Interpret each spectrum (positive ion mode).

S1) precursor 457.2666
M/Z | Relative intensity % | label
358.198 | 100 | C16H28N3O6+
227.103 | 57 | C10H15N2O4+
197.129 | 33 | C10H17N2O2+
243.134 | 27 | C11H19N2O4+
169.134 | 27 | C9H17N2O+
457.267 | 24 | C21H37N4O7+ precursor
245.113 | 19 | C10H17N2O5+
326.171 | 15 | C15H24N3O5+
199.108 | 14 | C9H15N2O3+
359.201 | 12 | 
340.187 | 7 | C16H26N3O5+
229.119 | 6 | C10H17N2O4+
261.145 | 6 | C11H21N2O5+
116.071 | 6 | C5H10NO2+
344.182 | 4 | C15H26N3O6+
360.192 | 4 | C19H26N3O4+
120.081 | 4 | 
229.155 | 4 | C11H21N2O3+
-> Ion C21H37N4O7+, likely [M+H]+ of C21H36N4O7; structure open. Confidence 0.99. RT 2.6 min.

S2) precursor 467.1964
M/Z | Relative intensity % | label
336.156 | 100 | C16H22N3O5+
171.077 | 28 | C7H11N2O3+
104.053 | 19 | C4H10NS+
178.086 | 14 | C10H12NO2+
467.192 | 13 | C21H31N4O6S+ precursor
217.101 | 12 | 
245.096 | 10 | 
116.071 | 10 | C5H10NO2+
166.086 | 10 | C9H12NO2+
337.159 | 10 | 
136.076 | 9 | C8H10NO+
223.108 | 9 | C11H15N2O3+
291.170 | 8 | C16H23N2O3+
120.081 | 8 | 
302.117 | 7 | 
129.102 | 6 | 
197.092 | 5 | C9H13N2O3+
189.076 | 5 | C8H13O5+
-> Ion C21H31N4O6S+, likely [M+H]+ of C21H30N4O6S; structure open. Likely class: Carboxylic acids and derivatives. Confidence 0.99. RT 2.6 min.
Possible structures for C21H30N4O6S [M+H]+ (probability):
  0.17 CSCCC(N)C(=O)N1CC(O)CC1C(=O)NCC(=O)NC(Cc1ccccc1)C(=O)O (in silico)
  0.83 not listed

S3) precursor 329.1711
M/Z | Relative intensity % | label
212.092 | 100 | C10H14NO4+
184.097 | 95 | C9H14NO3+
311.160 | 63 | C15H23N2O5+
120.081 | 12 | 
213.095 | 7 | 
312.164 | 6 | 
116.071 | 6 | C5H10NO2+
115.039 | 6 | C5H7O3+
185.100 | 5 | 
166.086 | 5 | C9H12NO2+
215.139 | 5 | C10H19N2O3+
126.055 | 4 | C6H8NO2+
283.129 | 4 | 
138.091 | 4 | 
168.102 | 2 | 
169.134 | 2 | 
-> Ion C15H25N2O6+, likely [M+H]+ of C15H24N2O6; structure open. Confidence 1.00. RT 2.6 min.
Possible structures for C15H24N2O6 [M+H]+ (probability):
  0.21 CC(C)C(NC(=O)C1CCCN1C(=O)CCCC(=O)O)C(=O)O (in silico)
  0.79 not listed

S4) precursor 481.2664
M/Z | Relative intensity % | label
201.123 | 100 | C9H17N2O3+
173.129 | 57 | C8H17N2O2+
281.150 | 29 | C14H21N2O4+
182.081 | 17 | C9H12NO3+
120.081 | 11 | 
255.171 | 8 | C13H23N2O3+
300.192 | 8 | C14H26N3O4+
116.071 | 7 | C5H10NO2+
202.127 | 5 | 
136.076 | 5 | C8H10NO+
110.071 | 5 | C5H8N3+
281.114 | 4 | C13H17N2O5+
252.097 | 4 | 
129.102 | 3 | 
282.154 | 3 | 
166.086 | 3 | 
481.265 | 3 | C23H37N4O7+ precursor
194.081 | 3 | 
-> Ion C23H37N4O7+, likely [M+H]+ of C23H36N4O7; structure open. Likely class: Polypeptides. Confidence 0.98. RT 2.6 min.
Possible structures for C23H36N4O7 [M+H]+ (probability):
  0.06 CCC(C)C(NC(=O)C(N)CO)C(=O)NC(C(=O)NC(Cc1ccc(O)cc1)C(=O)O)C(C)C (in silico)
  0.04 CC(C)CC(NC(=O)C(N)CO)C(=O)NC(C(=O)NC(Cc1ccc(O)cc1)C(=O)O)C(C)C (in silico)
  0.90 not listed

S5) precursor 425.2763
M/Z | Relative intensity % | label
211.144 | 100 | C11H19N2O2+
116.071 | 60 | C5H10NO2+
310.213 | 55 | C16H28N3O3+
183.149 | 36 | C10H19N2O+
197.129 | 36 | C10H17N2O2+
305.150 | 34 | 
162.092 | 33 | C10H12NO+
425.276 | 23 | C21H37N4O5+ precursor
209.129 | 20 | C11H17N2O2+
215.139 | 16 | C10H19N2O3+
169.134 | 13 | C9H17N2O+
263.139 | 12 | C14H19N2O3+
312.192 | 12 | C15H26N3O4+
341.151 | 10 | 
136.076 | 7 | C8H10NO+
153.139 | 7 | C9H17N2+
120.081 | 7 | 
212.148 | 7 | 
-> Ion C21H37N4O5+, likely [M+H]+ of C21H36N4O5; structure open. Confidence 0.94. RT 2.6 min.
Possible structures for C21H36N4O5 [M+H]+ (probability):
  0.07 CC(C)CC(N)C(=O)N1CCCC1C(=O)NC(C(=O)N1CCCC1C(=O)O)C(C)C (in silico)
  0.05 CCC(C)C(N)C(=O)N1CCCC1C(=O)NC(C(=O)N1CCCC1C(=O)O)C(C)C (in silico)
  0.88 not listed

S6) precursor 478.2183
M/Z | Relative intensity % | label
263.139 | 100 | C14H19N2O3+
478.219 | 66 | C23H32N3O8+ precursor
432.213 | 61 | C22H30N3O6+
369.145 | 44 | C20H21N2O5+
285.145 | 36 | C13H21N2O5+
319.129 | 35 | C16H19N2O5+
415.150 | 32 | C21H23N2O7+
414.202 | 28 | C22H28N3O5+
318.181 | 26 | C17H24N3O3+
264.143 | 24 | 
120.081 | 24 | 
243.134 | 23 | C11H19N2O4+
365.135 | 23 | C17H21N2O7+
215.139 | 21 | C10H19N2O3+
166.086 | 20 | C9H12NO2+
267.134 | 18 | C13H19N2O4+
364.186 | 17 | C18H26N3O5+
348.168 | 14 | C18H24N2O5+•
-> Ion C23H32N3O8+, likely [M+H]+ of C23H31N3O8; structure open. Confidence 0.97. RT 2.7 min.

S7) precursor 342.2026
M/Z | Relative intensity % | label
118.086 | 100 | C5H12NO2+
197.129 | 91 | C10H17N2O2+
129.066 | 16 | C5H9N2O2+
225.124 | 7 | C11H17N2O3+
198.132 | 6 | 
229.155 | 6 | C11H21N2O3+
183.149 | 4 | C10H19N2O+
119.090 | 3 | 
169.134 | 2 | 
-> Best ion formula, uncertain: C16H28N3O5+. Confidence 0.85. RT 2.7 min.

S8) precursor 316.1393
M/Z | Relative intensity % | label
214.071 | 100 | C9H12NO5+
252.123 | 82 | C13H18NO4+
232.082 | 82 | C9H14NO6+
132.102 | 49 | C6H14NO2+
168.066 | 47 | C8H10NO3+
186.076 | 46 | C8H12NO4+
139.039 | 33 | C7H7O3+
270.134 | 30 | C13H20NO5+
157.134 | 21 | 
167.034 | 17 | C8H7O4+
140.071 | 16 | C7H10NO2+
184.061 | 15 | C8H10NO4+
196.061 | 11 | C9H10NO4+
271.202 | 10 | 
208.133 | 9 | C12H18NO2+
298.128 | 9 | C14H20NO6+
158.081 | 8 | C7H12NO3+
158.118 | 8 | C8H16NO2+
-> Ion C14H22NO7+, likely [M+H]+ of C14H21NO7; structure open. Confidence 0.95. RT 2.7 min.

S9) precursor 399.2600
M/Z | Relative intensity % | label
229.155 | 100 | C11H21N2O3+
286.176 | 33 | C13H24N3O4+
155.082 | 14 | C7H11N2O2+
116.071 | 11 | C5H10NO2+
128.071 | 11 | C6H10NO2+
254.103 | 10 | C12H16NO5+
353.171 | 10 | 
230.159 | 8 | 
127.087 | 7 | C6H11N2O+
241.155 | 7 | C12H21N2O3+
256.118 | 6 | C12H18NO5+
284.114 | 6 | 
238.108 | 5 | C12H16NO4+
268.166 | 5 | C13H22N3O3+
356.219 | 5 | C17H30N3O5+
282.097 | 5 | 
129.102 | 4 | 
338.208 | 4 | 
-> Ion C19H35N4O5+, likely [M+H]+ of C19H34N4O5; structure open. Likely class: Polypeptides. Confidence 0.99. RT 2.7 min.

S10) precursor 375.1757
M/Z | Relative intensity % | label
102.055 | 100 | C4H8NO2+
216.087 | 54 | C9H14NO5+
244.082 | 41 | C10H14NO6+
132.102 | 40 | C6H14NO2+
215.139 | 24 | C10H19N2O3+
198.113 | 24 | C10H16NO3+
243.134 | 18 | C11H19N2O4+
198.076 | 17 | C9H12NO4+
197.128 | 15 | C10H17N2O2+
226.071 | 13 | C10H12NO5+
293.150 | 11 | C15H21N2O4+
228.123 | 11 | C11H18NO4+
182.118 | 11 | C10H16NO2+
180.066 | 11 | C9H10NO3+
130.050 | 10 | C5H8NO3+
116.071 | 9 | C5H10NO2+
114.055 | 8 | C5H8NO2+
152.071 | 7 | C8H10NO2+
-> Ion C16H27N2O8+, likely [M+H]+ of C16H26N2O8; structure open. Likely class: Carboxylic acids and derivatives. Confidence 0.98. RT 2.7 min.

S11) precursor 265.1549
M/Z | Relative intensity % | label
166.086 | 100 | C9H12NO2+
120.081 | 79 | 
202.086 | 24 | C12H12NO2+
265.155 | 10 | C14H21N2O3+ precursor
220.097 | 8 | C12H14NO3+
248.092 | 5 | 
101.023 | 5 | C4H5O3+
219.149 | 5 | C13H19N2O+
167.090 | 4 | 
230.081 | 4 | 
131.049 | 2 | 
-> Ion formula C14H21N2O3+; adduct and structure open. Likely class: Carboxylic acids and derivatives. Possibly formed in the source. Confidence 1.00. RT 2.7 min.

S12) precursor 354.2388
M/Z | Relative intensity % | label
167.154 | 100 | C10H19N2+
195.149 | 84 | C11H19N2O+
223.144 | 81 | C12H19N2O2+
257.186 | 25 | C13H25N2O3+
354.239 | 17 | C18H32N3O4+ precursor
224.148 | 7 | 
168.158 | 6 | 
196.153 | 6 | 
-> Ion C18H32N3O4+, likely [M+H]+ of C18H31N3O4; structure open. Likely class: Carboxylic acids and derivatives. Confidence 0.92. RT 2.7 min.

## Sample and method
Species: Actinobacteria bacterium OK074
Acquired on: Q Exactive
This injection: material: culture supernatant; medium: R2A; extract: methanol-water (1:1); method: C18 reverse phase, positive mode, Q Exactive; strain: Actinobacteria bacterium OK074
Project: Populus trees 153 microbial isolates
